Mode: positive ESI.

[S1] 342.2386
Dominant (over 50%): [229.1543 [C11H21N2O3+ (C6H11NO lost)]]
Major (20 to 50%): [86.0958 [C5H12N+] / 183.1496 [C10H19N2O+ (C7H13NO3 lost)] / 211.1421 [C11H19N2O2+ (C6H13NO2 lost)] / 342.2391 [precursor]]
Minor (5 to 20%): [230.1560 / 245.1836 [C12H25N2O3+ (C5H7NO lost)]]
Assignment: diprotin A, CCC(C)C(N)C(=O)N1CCCC1C(=O)NC(C(=O)O)C(C)CC or a close isomer (C17H31N3O4, [M+H]+). Likely class: Carboxylic acids and derivatives. It comes off at 2.5 min.
Ranked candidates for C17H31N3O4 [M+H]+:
  diprotin A, CCC(C)C(N)C(=O)N1CCCC1C(=O)NC(C(=O)O)C(C)CC, p=0.20
  Leu-Pro-Ile, CCC(C)C(NC(=O)C1CCCN1C(=O)C(N)CC(C)C)C(=O)O, p=0.07
  Ile-Pro-Leu, CCC(C)C(N)C(=O)N1CCCC1C(=O)NC(CC(C)C)C(=O)O, p=0.06
  Leu-Pro-Leu, CC(C)CC(N)C(=O)N1CCCC1C(=O)NC(CC(C)C)C(=O)O, p=0.05
  something else, p=0.62

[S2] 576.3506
Dominant (over 50%): [251.1498 / 326.2068 / 576.3495 [precursor]]
Major (20 to 50%): [110.0702 [C5H8N3+] / 178.1340 [C10H16N3+] / 183.1491 [C10H19N2O+] / 211.1445 [C11H19N2O2+] / 223.1560 / 461.2861]
Minor (5 to 20%): [116.0691]
Assignment: Ion C28H46N7O6+, likely [M+H]+ of C28H45N7O6; structure open. Likely class: Polypeptides. It comes off at 2.5 min.
Ranked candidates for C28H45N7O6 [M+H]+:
  CC(C)CC(NC(=O)C1CCCN1C(=O)C(CC(C)C)NC(=O)C(N)Cc1cnc[nH]1)C(=O)N1CCCC1C(=O)O, p=0.13
  CCC(C)C(NC(=O)C1CCCN1C(=O)C(NC(=O)C(N)Cc1cnc[nH]1)C(C)CC)C(=O)N1CCCC1C(=O)O (in silico), p=0.04
  CCC(C)C(NC(=O)C(N)Cc1cnc[nH]1)C(=O)N1CCCC1C(=O)NC(CC(C)C)C(=O)N1CCCC1C(=O)O (in silico), p=0.03
  something else, p=0.80

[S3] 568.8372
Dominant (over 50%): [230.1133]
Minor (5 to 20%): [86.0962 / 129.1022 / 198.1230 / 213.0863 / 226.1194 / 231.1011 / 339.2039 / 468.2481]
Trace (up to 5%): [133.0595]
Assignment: Unassigned. It comes off at 2.6 min.

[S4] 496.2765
Dominant (over 50%): [351.2025 [C17H27N4O4+ (C6H11NO3 lost)]]
Major (20 to 50%): [266.1108 [C12H16N3O4+] / 352.2074 / 379.1952 [C18H27N4O5+ (C5H11NO2 lost)]]
Minor (5 to 20%): [86.0962 [C5H12N+] / 110.0702 [C5H8N3+] / 120.0787 / 183.1482 [C10H19N2O+] / 229.1564 / 328.2227 [C16H30N3O4+ (C7H8N2O3 lost)]]
Assignment: Ion C23H38N5O7+, likely [M+H]+ of C23H37N5O7; structure open. Likely class: Polypeptides. It comes off at 2.6 min.
Ranked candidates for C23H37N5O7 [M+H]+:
  CCC(C)C(NC(=O)C1CCCN1C(=O)CNC(=O)C1CCC(=O)N1)C(=O)NC(C(=O)O)C(C)C (in silico), p=0.15
  CC(C)CC(NC(=O)C1CCCN1C(=O)CNC(=O)C1CCC(=O)N1)C(=O)NC(C(=O)O)C(C)C (in silico), p=0.04
  something else, p=0.81

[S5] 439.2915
Dominant (over 50%): [211.1440 [C11H19N2O2+] / 324.2276 [C17H30N3O3+ (C5H9NO2 lost)] / 439.2916 [precursor]]
Major (20 to 50%): [86.0957 [C5H12N+] / 116.0703 [C5H10NO2+] / 183.1482 [C10H19N2O+] / 229.1536 [C11H21N2O3+] / 326.2074 [C16H28N3O4+ (C6H11NO lost)]]
Minor (5 to 20%): [212.1459 / 325.2306]
Assignment: Ion C22H39N4O5+, likely [M+H]+ of C22H38N4O5; structure open. Likely class: Polypeptides. It comes off at 2.6 min.
Ranked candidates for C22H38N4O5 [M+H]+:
  CC(C)CC(N)C(=O)N1CCCC1C(=O)NC(CC(C)C)C(=O)N1CCCC1C(=O)O (in silico), p=0.07
  CCC(C)C(N)C(=O)N1CCCC1C(=O)NC(CC(C)C)C(=O)N1CCCC1C(=O)O (in silico), p=0.04
  CCC(C)C(NC(=O)C1CCCN1C(=O)C(N)CC(C)C)C(=O)N1CCCC1C(=O)O (in silico), p=0.03
  something else, p=0.86

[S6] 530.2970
Dominant (over 50%): [229.1546 [C11H21N2O3+]]
Major (20 to 50%): [127.0863 [C6H11N2O+] / 155.0812 [C7H11N2O2+]]
Minor (5 to 20%): [120.0801 / 230.1577 / 302.1501 / 376.2246 / 399.2046 [C26H27N2O2+ (CH13N3O4 lost)] / 530.2983 [precursor]]
Assignment: Ion C27H40N5O6+, likely [M+H]+ of C27H39N5O6; structure open. Likely class: Polypeptides. It comes off at 2.7 min.
Ranked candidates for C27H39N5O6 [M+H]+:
  CCC(C)C(NC(=O)C1CCCN1C(=O)C(Cc1ccccc1)NC(=O)C1CCCN1C(=O)CN)C(=O)O, p=0.49
  CC(C)CC(NC(=O)C1CCCN1C(=O)C(Cc1ccccc1)NC(=O)C1CCCN1C(=O)CN)C(=O)O, p=0.21
  something else, p=0.30

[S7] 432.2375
Dominant (over 50%): [119.0858 [C9H11+]]
Major (20 to 50%): [120.0887 / 135.0786]
Minor (5 to 20%): [91.0585 / 133.0661 / 147.0683 / 190.0564 / 233.0734 / 282.1428 / 415.2123 [C24H31O6+ (NH3 lost)]]
Assignment: Ion formula C24H34NO6+; adduct and structure open. It comes off at 4.0 min.

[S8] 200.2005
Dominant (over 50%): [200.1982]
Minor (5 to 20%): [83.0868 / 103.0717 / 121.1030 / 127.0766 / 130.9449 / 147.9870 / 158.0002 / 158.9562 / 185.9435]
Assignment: Not annotated. It comes off at 5.5 min.

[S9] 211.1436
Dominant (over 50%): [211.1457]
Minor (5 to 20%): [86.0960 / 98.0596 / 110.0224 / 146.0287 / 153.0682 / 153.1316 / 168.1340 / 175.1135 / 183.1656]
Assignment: Unknown. It comes off at 6.0 min.

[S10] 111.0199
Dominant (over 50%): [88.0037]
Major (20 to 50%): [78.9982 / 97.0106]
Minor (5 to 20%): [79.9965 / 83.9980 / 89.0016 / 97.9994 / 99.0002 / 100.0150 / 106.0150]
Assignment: No confident match or formula. It comes off at 7.0 min.

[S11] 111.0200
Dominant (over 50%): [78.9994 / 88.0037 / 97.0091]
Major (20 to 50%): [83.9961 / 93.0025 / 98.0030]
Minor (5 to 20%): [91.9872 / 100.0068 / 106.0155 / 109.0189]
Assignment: Not annotated. It comes off at 7.6 min.

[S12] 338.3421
Dominant (over 50%): [338.3406 [precursor]]
Major (20 to 50%): [97.1001 [C7H13+] / 303.3037 [C22H39+ (H2O + NH3 lost)] / 321.3153 [C22H41O+ (NH3 lost)]]
Minor (5 to 20%): [83.0856 [C6H11+] / 114.0922 [C6H12NO+] / 121.1002 [C9H13+] / 156.1391 / 170.1537 [C10H20NO+ (C12H24 lost)] / 282.2773 [C18H36NO+ (C4H8 lost)]]
Assignment: Ion C22H44NO+, likely [M+H]+ of C22H43NO; structure open. Likely class: Fatty Acyls. It comes off at 7.8 min.

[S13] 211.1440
Dominant (over 50%): [211.1439 [precursor]]
Minor (5 to 20%): [86.0970 [C5H12N+ (C6H7NO2 lost)] / 95.0849 [C7H11+ (C4H8N2O2 lost)] / 97.1018 [C7H13+ (C4H6N2O2 lost)] / 98.0612 / 135.1119 [C5H15N2O2+ (C6H4 lost)] / 155.0813 [C7H11N2O2+ (C4H8 lost)] / 184.1454]
Trace (up to 5%): [138.0780 [C7H10N2O+•] / 154.1428]
Assignment: Ion formula C11H19N2O2+; adduct and structure open. Likely class: Carboxylic acids and derivatives. It comes off at 8.9 min.

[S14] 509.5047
Dominant (over 50%): [254.2497 / 271.2726 [C16H35N2O+] / 282.2788 [C18H36NO+] / 299.3055 [C18H39N2O+] / 509.5063 [precursor]]
Major (20 to 50%): [253.2652 / 281.2964]
Minor (5 to 20%): [255.2516 / 272.2798 / 310.3074 [C20H40NO+ (C12H25NO lost)]]
Assignment: Ion C32H65N2O2+, likely [M+H]+ of C32H64N2O2; structure open. Likely class: Fatty Acyls. It comes off at 9.3 min.
Ranked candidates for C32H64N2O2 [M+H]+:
  N-[2-(tetradecanoylamino)ethyl]hexadecanamide, CCCCCCCCCCCCCCCC(=O)NCCNC(=O)CCCCCCCCCCCCC, p=0.50
  something else, p=0.50

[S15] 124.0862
Dominant (over 50%): [124.0862 [precursor]]
Trace (up to 5%): [83.0594 [C4H7N2+ (C2H3N lost)] / 84.0563 [C3H6N3+ (C3H4 lost)] / 94.0262 / 95.0592 [C5H7N2+ (CH3N lost)] / 102.9544 / 107.0723]
Assignment: Ion formula C6H10N3+; adduct and structure open. It comes off at 9.4 min.

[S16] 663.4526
Dominant (over 50%): [327.0765 [C18H16O4P+] / 383.1408 [C22H24O4P+] / 439.2022 [C26H32O4P+] / 495.2655 [C30H40O4P+ (C12H24 lost)] / 607.3929 [C38H56O4P+ (C4H8 lost)] / 663.4506 [precursor]]
Major (20 to 50%): [440.2028 / 496.2721 [C30H41O4P+•] / 551.3264 [C34H48O4P+ (C8H16 lost)] / 608.3945]
Assignment: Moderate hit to Tris(2,4-di-tert-butylphenyl)phosphate, CC(C)(C)c1ccc(OP(=O)(Oc2ccc(C(C)(C)C)cc2C(C)(C)C)Oc2ccc(C(C)(C)C)cc2C(C)(C)C)c(C(C)(C)C)c1; C42H63O4P as [M+H]+. The formula is firmer than the structure. (Organic acids and derivatives / Organic phosphoric acids and derivatives). It comes off at 9.6 min.

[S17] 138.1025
Dominant (over 50%): [138.1030 [precursor]]
Minor (5 to 20%): [93.0691 / 95.0612 [C5H7N2+ (C2H5N lost)] / 96.0816 [C6H10N+ (CH2N2 lost)] / 109.0754 [C6H9N2+ (CH3N lost)] / 110.0502 / 110.0689 / 122.0846 [C7H10N2+•] / 123.0683]
Assignment: Ion C7H12N3+, likely [M+H]+ of C7H11N3; structure open. It comes off at 9.9 min.
Ranked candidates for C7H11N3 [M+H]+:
  2,3,5,6,7,8-hexahydroimidazo[4,5-d]azepine, C1=C2NCN=C2CCNC1, p=0.14
  2,3,4,6,7,8-hexahydropyrido[3,2-d]pyrimidine, C1CN=C2CNCN=C2C1, p=0.06
  3-methyl-4,5,6,7-tetrahydro-3aH-pyrazolo[4,3-c]pyridine, CC1=NN=C2CCNCC12, p=0.06
  something else, p=0.74

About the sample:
Source given for the study: Homo sapiens
Acquired on: maXis
Preparation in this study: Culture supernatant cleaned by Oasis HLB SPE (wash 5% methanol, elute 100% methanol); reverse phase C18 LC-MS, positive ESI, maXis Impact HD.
Material: culture supernatant
Setting: aerobic
Medium: reinforced clostridial medium
Strain: Staphylococcus epidermidis NIHLM020
Method: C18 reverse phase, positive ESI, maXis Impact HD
Extract: SPE, 100% methanol elution
Dataset: HMP cultures full set
Repository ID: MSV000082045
